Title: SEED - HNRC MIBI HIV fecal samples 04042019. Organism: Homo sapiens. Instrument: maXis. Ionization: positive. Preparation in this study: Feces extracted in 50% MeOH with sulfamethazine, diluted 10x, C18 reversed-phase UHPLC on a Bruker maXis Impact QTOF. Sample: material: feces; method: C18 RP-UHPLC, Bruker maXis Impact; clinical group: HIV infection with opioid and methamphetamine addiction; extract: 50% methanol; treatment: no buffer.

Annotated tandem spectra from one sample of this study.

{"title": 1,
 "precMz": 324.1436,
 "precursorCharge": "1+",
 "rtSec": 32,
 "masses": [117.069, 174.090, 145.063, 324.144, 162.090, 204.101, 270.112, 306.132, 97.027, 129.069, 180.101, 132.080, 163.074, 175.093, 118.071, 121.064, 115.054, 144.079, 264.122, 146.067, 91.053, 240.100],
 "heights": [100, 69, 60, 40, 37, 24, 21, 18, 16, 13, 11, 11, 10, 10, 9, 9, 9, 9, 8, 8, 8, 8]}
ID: Ion formula C16H22NO6+; adduct and structure open. (p = 0.92).
Fragment ions: 91.053 C7H7+ | 97.027 C5H5O2+ | 115.054 C9H7+ | 117.069 C9H9+ | 121.064 C8H9O+ | 129.069 C10H9+ | 132.080 C9H10N+ | 144.079 C10H10N+ | 145.063 C10H9O+ | 162.090 C10H12NO+ | 163.074 C10H11O2+ | 174.090 C11H12NO+ | 180.101 C10H14NO2+ | 204.101 C12H14NO2+ | 240.100 C15H14NO2+ | 264.122 C14H18NO4+ | 270.112 C16H16NO3+ | 306.132 C16H20NO5+ | 324.144 C16H22NO6+ precursor

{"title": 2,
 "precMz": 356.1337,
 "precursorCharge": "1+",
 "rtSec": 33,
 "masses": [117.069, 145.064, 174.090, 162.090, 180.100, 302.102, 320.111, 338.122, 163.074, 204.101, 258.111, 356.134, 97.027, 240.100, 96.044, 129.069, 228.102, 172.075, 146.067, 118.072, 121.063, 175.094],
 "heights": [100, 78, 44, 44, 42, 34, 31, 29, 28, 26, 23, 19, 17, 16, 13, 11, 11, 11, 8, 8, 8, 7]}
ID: C16H22NO8+; most likely C16H21NO8 as [M+H]+. No structure assigned. (p = 0.95).
Possible structures for C16H21NO8 [M+H]+ (probability): O=C(O)CC(CNC(=O)C1OC(O)C(O)C(O)C1O)c1ccccc1 (in silico) (0.16) | something else (0.84)
Fragment ions: 96.044 C5H6NO+ | 97.027 C5H5O2+ | 117.069 C9H9+ | 121.063 C8H9O+ | 129.069 C10H9+ | 145.064 C10H9O+ | 162.090 C10H12NO+ | 163.074 C10H11O2+ | 172.075 C11H10NO+ | 174.090 C11H12NO+ | 180.100 C10H14NO2+ | 204.101 C12H14NO2+ | 228.102 C14H14NO2+ | 240.100 C15H14NO2+ | 258.111 C15H16NO3+ | 302.102 C16H16NO5+ | 320.111 C16H18NO6+ | 338.122 C16H20NO7+ | 356.134 C16H22NO8+ precursor

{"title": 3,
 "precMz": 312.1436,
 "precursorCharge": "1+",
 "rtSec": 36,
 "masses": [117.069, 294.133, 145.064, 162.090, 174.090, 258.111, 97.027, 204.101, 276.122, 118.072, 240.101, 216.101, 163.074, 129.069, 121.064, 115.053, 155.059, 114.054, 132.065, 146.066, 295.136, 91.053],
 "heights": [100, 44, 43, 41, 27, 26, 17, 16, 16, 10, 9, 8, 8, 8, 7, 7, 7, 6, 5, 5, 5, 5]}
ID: C15H22NO6+; most likely C15H21NO6 as [M+H]+. No structure assigned. (p = 0.97).
Fragment ions: 91.053 C7H7+ | 97.027 C5H5O2+ | 114.054 C5H8NO2+ | 115.053 C9H7+ | 117.069 C9H9+ | 121.064 C8H9O+ | 129.069 C10H9+ | 132.065 C5H10NO3+ | 145.064 C10H9O+ | 162.090 C10H12NO+ | 163.074 C10H11O2+ | 174.090 C11H12NO+ | 204.101 C12H14NO2+ | 216.101 C13H14NO2+ | 240.101 C15H14NO2+ | 258.111 C15H16NO3+ | 276.122 C15H18NO4+ | 294.133 C15H20NO5+

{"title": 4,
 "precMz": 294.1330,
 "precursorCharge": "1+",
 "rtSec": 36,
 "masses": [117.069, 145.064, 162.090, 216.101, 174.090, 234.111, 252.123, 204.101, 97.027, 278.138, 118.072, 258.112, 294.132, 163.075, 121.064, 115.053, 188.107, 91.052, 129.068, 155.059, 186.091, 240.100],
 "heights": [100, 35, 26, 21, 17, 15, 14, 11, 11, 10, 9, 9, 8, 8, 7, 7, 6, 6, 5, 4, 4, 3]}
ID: Ion formula C15H20NO5+; adduct and structure open. (p = 0.90).
Fragment ions: 91.052 C7H7+ | 97.027 C5H5O2+ | 115.053 C9H7+ | 117.069 C9H9+ | 121.064 C8H9O+ | 129.068 C10H9+ | 145.064 C10H9O+ | 162.090 C10H12NO+ | 163.075 C10H11O2+ | 174.090 C11H12NO+ | 186.091 C12H12NO+ | 188.107 C12H14NO+ | 204.101 C12H14NO2+ | 216.101 C13H14NO2+ | 234.111 C13H16NO3+ | 252.123 C13H18NO4+ | 258.112 C15H16NO3+ | 294.132 C15H20NO5+ precursor

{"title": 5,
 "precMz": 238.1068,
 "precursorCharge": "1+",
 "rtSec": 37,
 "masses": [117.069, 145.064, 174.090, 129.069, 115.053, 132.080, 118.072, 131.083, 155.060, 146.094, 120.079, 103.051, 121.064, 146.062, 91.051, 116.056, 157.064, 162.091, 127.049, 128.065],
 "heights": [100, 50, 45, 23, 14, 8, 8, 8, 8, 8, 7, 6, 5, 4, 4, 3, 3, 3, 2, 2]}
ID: C12H16NO4+; most likely C12H15NO4 as [M+H]+. No structure assigned. (p = 0.93).
Fragment ions: 115.053 C9H7+ | 117.069 C9H9+ | 120.079 C8H10N+ | 121.064 C8H9O+ | 129.069 C10H9+ | 131.083 C10H11+ | 132.080 C9H10N+ | 145.064 C10H9O+ | 146.094 C10H12N+ | 174.090 C11H12NO+

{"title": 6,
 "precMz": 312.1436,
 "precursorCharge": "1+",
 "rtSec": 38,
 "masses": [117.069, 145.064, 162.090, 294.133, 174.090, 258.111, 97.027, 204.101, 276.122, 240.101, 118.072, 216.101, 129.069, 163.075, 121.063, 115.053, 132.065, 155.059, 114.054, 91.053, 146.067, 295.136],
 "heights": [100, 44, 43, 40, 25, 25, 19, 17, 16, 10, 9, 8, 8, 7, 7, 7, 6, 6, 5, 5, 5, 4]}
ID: C15H22NO6+; most likely C15H21NO6 as [M+H]+. No structure assigned. (p = 0.97).
Fragment ions: 91.053 C7H7+ | 97.027 C5H5O2+ | 114.054 C5H8NO2+ | 115.053 C9H7+ | 117.069 C9H9+ | 121.063 C8H9O+ | 129.069 C10H9+ | 132.065 C5H10NO3+ | 145.064 C10H9O+ | 162.090 C10H12NO+ | 163.075 C10H11O2+ | 174.090 C11H12NO+ | 204.101 C12H14NO2+ | 216.101 C13H14NO2+ | 240.101 C15H14NO2+ | 258.111 C15H16NO3+ | 276.122 C15H18NO4+ | 294.133 C15H20NO5+

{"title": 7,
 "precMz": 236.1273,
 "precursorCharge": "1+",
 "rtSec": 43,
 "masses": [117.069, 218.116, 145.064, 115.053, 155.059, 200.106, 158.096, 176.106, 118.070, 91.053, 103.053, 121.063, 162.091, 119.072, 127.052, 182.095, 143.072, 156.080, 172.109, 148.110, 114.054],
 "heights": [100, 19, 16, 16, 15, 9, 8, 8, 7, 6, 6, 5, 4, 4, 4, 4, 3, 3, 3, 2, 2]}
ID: C13H18NO3+; most likely C13H17NO3 as [M+H]+. No structure assigned. (p = 0.94).
Fragment ions: 91.053 C7H7+ | 103.053 C8H7+ | 115.053 C9H7+ | 117.069 C9H9+ | 121.063 C8H9O+ | 127.052 C10H7+ | 145.064 C10H9O+ | 158.096 C11H12N+ | 162.091 C10H12NO+ | 176.106 C11H14NO+ | 200.106 C13H14NO+ | 218.116 C13H16NO2+

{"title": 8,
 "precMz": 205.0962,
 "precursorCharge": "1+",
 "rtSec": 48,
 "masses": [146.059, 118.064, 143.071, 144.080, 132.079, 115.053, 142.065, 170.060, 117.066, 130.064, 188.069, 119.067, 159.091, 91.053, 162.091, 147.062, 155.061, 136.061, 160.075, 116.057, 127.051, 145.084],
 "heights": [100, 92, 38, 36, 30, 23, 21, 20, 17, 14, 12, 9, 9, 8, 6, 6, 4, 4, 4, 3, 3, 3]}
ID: [M+H]+ of Tryptophan (C11H12N2O2); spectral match. NC(Cc1c[nH]c2ccccc12)C(=O)O.
Fragment ions: 91.053 C7H7+ | 115.053 C9H7+ | 117.066 C4H9N2O2+ | 118.064 C8H8N+ from *c1c[nH]c2ccccc12 | 130.064 C9H8N+ indolylmethyl (quinolinium) | 132.079 C9H10N+ from *Cc1c[nH]c2ccccc12 | 142.065 C10H8N+ | 144.080 C10H10N+ | 146.059 C9H8NO+ | 159.091 C10H11N2+ tryptophan immonium | 170.060 C11H8NO+ | 188.069 C11H10NO2+

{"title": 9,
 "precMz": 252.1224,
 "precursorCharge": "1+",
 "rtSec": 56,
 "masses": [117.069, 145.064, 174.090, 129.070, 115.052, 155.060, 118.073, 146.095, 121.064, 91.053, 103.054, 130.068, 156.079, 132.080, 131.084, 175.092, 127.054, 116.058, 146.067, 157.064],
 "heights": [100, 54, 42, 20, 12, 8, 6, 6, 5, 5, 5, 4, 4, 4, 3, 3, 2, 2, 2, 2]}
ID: C13H18NO4+; most likely C13H17NO4 as [M+H]+. No structure assigned. (p = 0.99).
Fragment ions: 91.053 C7H7+ | 103.054 C8H7+ | 115.052 C9H7+ | 117.069 C9H9+ | 121.064 C8H9O+ | 129.070 C10H9+ | 145.064 C10H9O+ | 146.095 C10H12N+ | 174.090 C11H12NO+

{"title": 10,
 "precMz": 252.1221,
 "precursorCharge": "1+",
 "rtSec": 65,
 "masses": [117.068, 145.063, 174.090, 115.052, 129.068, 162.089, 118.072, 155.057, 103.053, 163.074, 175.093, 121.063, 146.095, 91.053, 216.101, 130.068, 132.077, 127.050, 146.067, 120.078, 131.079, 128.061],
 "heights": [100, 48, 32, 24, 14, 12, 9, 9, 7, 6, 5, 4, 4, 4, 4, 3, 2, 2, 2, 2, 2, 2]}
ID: C13H18NO4+; most likely C13H17NO4 as [M+H]+. No structure assigned. (p = 0.99).
Fragment ions: 103.053 C8H7+ | 115.052 C9H7+ | 117.068 C9H9+ | 121.063 C8H9O+ | 129.068 C10H9+ | 145.063 C10H9O+ | 162.089 C10H12NO+ | 163.074 C10H11O2+ | 174.090 C11H12NO+

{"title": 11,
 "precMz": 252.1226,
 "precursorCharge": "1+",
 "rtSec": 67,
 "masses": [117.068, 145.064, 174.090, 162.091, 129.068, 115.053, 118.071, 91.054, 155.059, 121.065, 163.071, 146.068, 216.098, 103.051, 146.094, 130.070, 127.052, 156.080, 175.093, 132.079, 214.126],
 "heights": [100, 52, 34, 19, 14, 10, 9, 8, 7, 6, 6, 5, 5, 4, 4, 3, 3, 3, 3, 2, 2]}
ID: C13H18NO4+; most likely C13H17NO4 as [M+H]+. No structure assigned. (p = 0.99).
Fragment ions: 91.054 C7H7+ | 115.053 C9H7+ | 117.068 C9H9+ | 121.065 C8H9O+ | 129.068 C10H9+ | 145.064 C10H9O+ | 162.091 C10H12NO+ | 174.090 C11H12NO+ | 216.098 C13H14NO2+

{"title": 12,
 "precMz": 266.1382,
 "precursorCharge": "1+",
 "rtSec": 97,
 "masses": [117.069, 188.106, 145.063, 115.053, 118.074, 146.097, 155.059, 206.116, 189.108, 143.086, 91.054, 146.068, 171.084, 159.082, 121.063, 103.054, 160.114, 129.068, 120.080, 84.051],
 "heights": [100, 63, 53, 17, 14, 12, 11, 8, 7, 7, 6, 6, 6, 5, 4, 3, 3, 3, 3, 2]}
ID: Ion formula C14H20NO4+; adduct and structure open. (p = 0.97).
Fragment ions: 91.054 C7H7+ | 115.053 C9H7+ | 117.069 C9H9+ | 121.063 C8H9O+ | 143.086 C11H11+ | 145.063 C10H9O+ | 146.097 C10H12N+ | 188.106 C12H14NO+ | 206.116 C12H16NO2+

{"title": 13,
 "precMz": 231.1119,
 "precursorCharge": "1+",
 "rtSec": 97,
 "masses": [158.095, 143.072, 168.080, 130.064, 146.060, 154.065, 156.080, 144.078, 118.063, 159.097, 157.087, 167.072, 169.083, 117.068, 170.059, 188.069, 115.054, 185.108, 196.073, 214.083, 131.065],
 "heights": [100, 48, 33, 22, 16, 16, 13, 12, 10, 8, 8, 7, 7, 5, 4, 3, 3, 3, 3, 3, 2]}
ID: Neutral formula C13H14N2O2 ([M+H]+); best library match Tetrahydroharman-3-carboxylic acid, SMILES CC1NC(C(=O)O)Cc2c1[nH]c1ccccc21. Class: Alkaloids and derivatives / Harmala alkaloids.
Fragment ions: 117.068 C9H9+ | 118.063 C8H8N+ | 130.064 C9H8N+ indolylmethyl (quinolinium) | 146.060 C9H8NO+ | 154.065 C11H8N+ | 156.080 C11H10N+ | 158.095 C11H12N+ | 168.080 C12H10N+ | 188.069 C11H10NO2+ | 196.073 C13H10NO+ | 214.083 C13H12NO2+

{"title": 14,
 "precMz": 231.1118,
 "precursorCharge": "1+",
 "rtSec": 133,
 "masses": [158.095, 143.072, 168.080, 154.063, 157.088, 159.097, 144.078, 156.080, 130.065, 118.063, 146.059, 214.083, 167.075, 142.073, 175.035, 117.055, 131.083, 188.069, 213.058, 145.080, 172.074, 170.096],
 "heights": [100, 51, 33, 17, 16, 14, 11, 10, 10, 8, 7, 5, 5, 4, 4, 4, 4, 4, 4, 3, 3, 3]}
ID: [M+H]+, C13H14N2O2, CC1NC(C(=O)O)Cc2c1[nH]c1ccccc21, Tetrahydroharman-3-carboxylic acid [level 2]. (Alkaloids and derivatives > Harmala alkaloids).
Fragment ions: 118.063 C8H8N+ | 130.065 C9H8N+ indolylmethyl (quinolinium) | 144.078 C10H10N+ | 146.059 C9H8NO+ | 154.063 C11H8N+ | 156.080 C11H10N+ | 158.095 C11H12N+ | 168.080 C12H10N+ | 170.096 C12H12N+ | 188.069 C11H10NO2+ | 214.083 C13H12NO2+

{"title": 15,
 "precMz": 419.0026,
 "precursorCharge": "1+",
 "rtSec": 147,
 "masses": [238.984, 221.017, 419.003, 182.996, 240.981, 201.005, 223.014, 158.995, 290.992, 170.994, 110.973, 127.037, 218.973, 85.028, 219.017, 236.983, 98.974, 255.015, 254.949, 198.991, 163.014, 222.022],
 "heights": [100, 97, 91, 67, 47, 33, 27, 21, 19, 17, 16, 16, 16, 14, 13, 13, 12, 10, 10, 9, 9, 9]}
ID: Level 3: C12H19Cl3O8 | [M+Na]+ | Sucralose or isomer | OCC1OC(OC2(CCl)OC(CCl)C(O)C2O)C(O)C(O)C1Cl.
Fragment ions: 85.028 C4H5O2+ | 127.037 C6H7O3+ | 221.017 C6H11ClNaO5+ | 419.003 C12H19Cl3NaO8+ precursor

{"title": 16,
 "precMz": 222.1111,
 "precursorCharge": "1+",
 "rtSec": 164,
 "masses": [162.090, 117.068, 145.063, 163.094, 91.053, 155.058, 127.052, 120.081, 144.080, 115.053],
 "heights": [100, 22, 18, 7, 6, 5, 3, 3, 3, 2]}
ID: C12H16NO3+; most likely C12H15NO3 as [M+H]+. No structure assigned. (p = 0.98).
Possible structures for C12H15NO3 [M+H]+ (probability): 4-acetamido-3-phenylbutanoic acid, CC(=O)NCC(CC(=O)O)c1ccccc1 (0.19) | something else (0.81)
Fragment ions: 91.053 C7H7+ | 117.068 C9H9+ | 145.063 C10H9O+ | 162.090 C10H12NO+

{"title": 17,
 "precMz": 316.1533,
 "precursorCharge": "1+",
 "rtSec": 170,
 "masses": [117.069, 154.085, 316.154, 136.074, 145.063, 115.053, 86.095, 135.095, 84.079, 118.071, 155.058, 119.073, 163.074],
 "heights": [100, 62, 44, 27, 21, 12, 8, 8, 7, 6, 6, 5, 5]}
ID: Ion formula probably C18H22NO4+. (p = 0.70).
Fragment ions: 84.079 C5H10N+ | 86.095 C5H12N+ | 115.053 C9H7+ | 117.069 C9H9+ | 136.074 C8H10NO+ | 145.063 C10H9O+ | 154.085 C8H12NO2+ | 163.074 C10H11O2+ | 316.154 C18H22NO4+ precursor

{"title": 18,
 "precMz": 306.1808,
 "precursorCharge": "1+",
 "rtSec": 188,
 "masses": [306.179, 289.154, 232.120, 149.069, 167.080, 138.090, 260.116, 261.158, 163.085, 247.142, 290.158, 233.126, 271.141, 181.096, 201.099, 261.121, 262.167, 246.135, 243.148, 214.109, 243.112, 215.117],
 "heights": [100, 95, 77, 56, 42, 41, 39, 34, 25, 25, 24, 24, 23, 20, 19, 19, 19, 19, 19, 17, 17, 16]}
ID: Ion formula probably C16H24N3O3+. (p = 0.86).
Fragment ions: 138.090 C8H12NO+ | 149.069 C8H9N2O+ | 163.085 C9H11N2O+ | 167.080 C8H11N2O2+ | 181.096 C9H13N2O2+ | 201.099 C12H13N2O+ | 215.117 C13H15N2O+ | 243.112 C14H15N2O2+ | 243.148 C15H19N2O+ | 247.142 C14H19N2O2+ | 261.121 C14H17N2O3+ | 261.158 C15H21N2O2+ | 271.141 C16H19N2O2+ | 289.154 C16H21N2O3+ | 306.179 C16H24N3O3+ precursor

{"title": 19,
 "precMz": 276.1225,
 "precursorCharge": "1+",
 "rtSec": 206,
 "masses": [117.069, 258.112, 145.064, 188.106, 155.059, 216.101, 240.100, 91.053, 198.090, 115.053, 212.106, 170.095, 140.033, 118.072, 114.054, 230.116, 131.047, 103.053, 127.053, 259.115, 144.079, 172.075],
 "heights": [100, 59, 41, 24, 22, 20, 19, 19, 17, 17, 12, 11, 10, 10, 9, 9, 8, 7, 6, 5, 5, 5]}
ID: C15H18NO4+; most likely C15H17NO4 as [M+H]+. No structure assigned. (p = 0.91).
Fragment ions: 91.053 C7H7+ | 103.053 C8H7+ | 114.054 C5H8NO2+ | 115.053 C9H7+ | 117.069 C9H9+ | 127.053 C10H7+ | 131.047 C9H7O+ | 140.033 C6H6NO3+ | 144.079 C10H10N+ | 145.064 C10H9O+ | 170.095 C12H12N+ | 172.075 C11H10NO+ | 188.106 C12H14NO+ | 198.090 C13H12NO+ | 212.106 C14H14NO+ | 216.101 C13H14NO2+ | 230.116 C14H16NO2+ | 240.100 C15H14NO2+ | 258.112 C15H16NO3+

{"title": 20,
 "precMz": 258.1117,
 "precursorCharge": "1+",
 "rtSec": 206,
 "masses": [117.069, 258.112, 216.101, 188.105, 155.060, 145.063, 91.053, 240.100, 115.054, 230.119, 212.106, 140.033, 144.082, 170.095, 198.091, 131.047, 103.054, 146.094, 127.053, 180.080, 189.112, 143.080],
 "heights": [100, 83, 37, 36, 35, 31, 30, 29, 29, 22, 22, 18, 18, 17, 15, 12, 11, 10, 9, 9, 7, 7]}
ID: Ion formula C15H16NO3+; adduct and structure open. (p = 0.97).
Fragment ions: 91.053 C7H7+ | 103.054 C8H7+ | 115.054 C9H7+ | 117.069 C9H9+ | 127.053 C10H7+ | 131.047 C9H7O+ | 140.033 C6H6NO3+ | 145.063 C10H9O+ | 146.094 C10H12N+ | 170.095 C12H12N+ | 180.080 C13H10N+ | 188.105 C12H14NO+ | 198.091 C13H12NO+ | 212.106 C14H14NO+ | 216.101 C13H14NO2+ | 240.100 C15H14NO2+ | 258.112 C15H16NO3+ precursor

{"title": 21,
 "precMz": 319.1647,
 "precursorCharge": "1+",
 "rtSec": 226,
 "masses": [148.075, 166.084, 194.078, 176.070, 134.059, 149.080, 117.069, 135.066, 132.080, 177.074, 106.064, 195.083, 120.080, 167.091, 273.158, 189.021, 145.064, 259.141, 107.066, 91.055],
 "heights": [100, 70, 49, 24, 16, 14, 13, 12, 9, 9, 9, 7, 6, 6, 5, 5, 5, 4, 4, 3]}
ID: C17H23N2O4+; most likely C17H22N2O4 as [M+H]+. No structure assigned. (p = 0.87).
Fragment ions: 106.064 C7H8N+ | 117.069 C9H9+ | 120.080 C8H10N+ | 132.080 C9H10N+ | 134.059 C8H8NO+ | 145.064 C10H9O+ | 148.075 C9H10NO+ | 166.084 C9H12NO2+ | 176.070 C10H10NO2+ | 194.078 C10H12NO3+ | 259.141 C15H19N2O2+ | 273.158 C16H21N2O2+

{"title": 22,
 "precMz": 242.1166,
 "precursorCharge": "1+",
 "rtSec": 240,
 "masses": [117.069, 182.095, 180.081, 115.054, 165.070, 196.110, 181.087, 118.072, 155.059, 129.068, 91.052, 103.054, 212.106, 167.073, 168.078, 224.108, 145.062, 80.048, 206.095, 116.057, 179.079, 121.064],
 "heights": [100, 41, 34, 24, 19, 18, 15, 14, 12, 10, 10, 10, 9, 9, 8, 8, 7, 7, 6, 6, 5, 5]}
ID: Ion formula C15H16NO2+; adduct and structure open. (p = 0.94).
Fragment ions: 80.048 C5H6N+ | 103.054 C8H7+ | 115.054 C9H7+ | 117.069 C9H9+ | 121.064 C8H9O+ | 129.068 C10H9+ | 145.062 C10H9O+ | 165.070 C13H9+ | 180.081 C13H10N+ | 182.095 C13H12N+ | 196.110 C14H14N+ | 206.095 C15H12N+ | 212.106 C14H14NO+

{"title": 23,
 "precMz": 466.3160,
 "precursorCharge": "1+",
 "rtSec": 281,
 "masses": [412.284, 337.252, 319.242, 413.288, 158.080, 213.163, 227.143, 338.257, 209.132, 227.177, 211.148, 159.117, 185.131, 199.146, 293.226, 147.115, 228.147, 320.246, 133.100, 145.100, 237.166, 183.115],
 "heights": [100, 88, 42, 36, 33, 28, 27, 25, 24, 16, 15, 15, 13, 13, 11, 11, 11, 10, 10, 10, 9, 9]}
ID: [M+H]+ of C26H43NO6. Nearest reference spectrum glycocholic acid, CC(CCC(=O)NCC(=O)O)C1CCC2C3C(O)CC4CC(O)CCC4(C)C3CC(O)C12C; the fit is partial, so an isomer is as likely.
Fragment ions: 133.100 C10H13+ | 145.100 C11H13+ | 147.115 C11H15+ | 158.080 C7H12NO3+ | 159.117 C12H15+ | 183.115 C14H15+ | 185.131 C14H17+ | 199.146 C15H19+ | 209.132 C16H17+ | 211.148 C16H19+ | 213.163 C16H21+ | 227.143 C16H19O+ | 237.166 C11H25O5+ | 319.242 C24H31+ | 337.252 C24H33O+ | 412.284 C26H38NO3+

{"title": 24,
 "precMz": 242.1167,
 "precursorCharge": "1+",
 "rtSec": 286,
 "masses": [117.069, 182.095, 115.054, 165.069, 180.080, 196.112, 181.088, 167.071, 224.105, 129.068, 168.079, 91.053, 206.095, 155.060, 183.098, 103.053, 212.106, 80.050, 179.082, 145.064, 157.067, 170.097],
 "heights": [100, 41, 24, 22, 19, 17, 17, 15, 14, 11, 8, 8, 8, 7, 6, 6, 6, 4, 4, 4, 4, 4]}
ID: Ion formula C15H16NO2+; adduct and structure open. (p = 0.94).
Fragment ions: 80.050 C5H6N+ | 91.053 C7H7+ | 103.053 C8H7+ | 115.054 C9H7+ | 117.069 C9H9+ | 129.068 C10H9+ | 145.064 C10H9O+ | 165.069 C13H9+ | 168.079 C12H10N+ | 180.080 C13H10N+ | 182.095 C13H12N+ | 196.112 C14H14N+ | 206.095 C15H12N+ | 212.106 C14H14NO+ | 224.105 C15H14NO+

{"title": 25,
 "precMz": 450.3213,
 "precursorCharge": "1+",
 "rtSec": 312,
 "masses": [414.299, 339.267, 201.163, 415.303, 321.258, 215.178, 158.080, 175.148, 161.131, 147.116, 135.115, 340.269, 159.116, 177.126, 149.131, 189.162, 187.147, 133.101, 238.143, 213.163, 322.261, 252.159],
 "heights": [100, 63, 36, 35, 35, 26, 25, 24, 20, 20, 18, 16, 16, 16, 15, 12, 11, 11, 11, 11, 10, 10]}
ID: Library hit: Glycoursodeoxycholic acid; C26H43NO5; [M+H]+; CC(CCC(=O)NCC(=O)O)C1CCC2C3C(O)CC4CC(O)CCC4(C)C3CCC12C. The spectrum does not separate it from glycodeoxycholic acid (CC(CCC(=O)NCC(=O)O)C1CCC2C3CCC4CC(O)CCC4(C)C3CC(O)C12C).
Fragment ions: 133.101 C10H13+ | 135.115 C10H15+ | 147.116 C11H15+ | 149.131 C11H17+ | 158.080 C7H12NO3+ | 159.116 C12H15+ | 161.131 C12H17+ | 175.148 C13H19+ | 177.126 C12H17O+ | 187.147 C14H19+ | 189.162 C14H21+ | 201.163 C15H21+ | 213.163 C16H21+ | 215.178 C16H23+ | 238.143 C13H20NO3+ | 252.159 C14H22NO3+ | 321.258 C24H33+ | 339.267 C24H35O+ | 414.299 C26H40NO3+
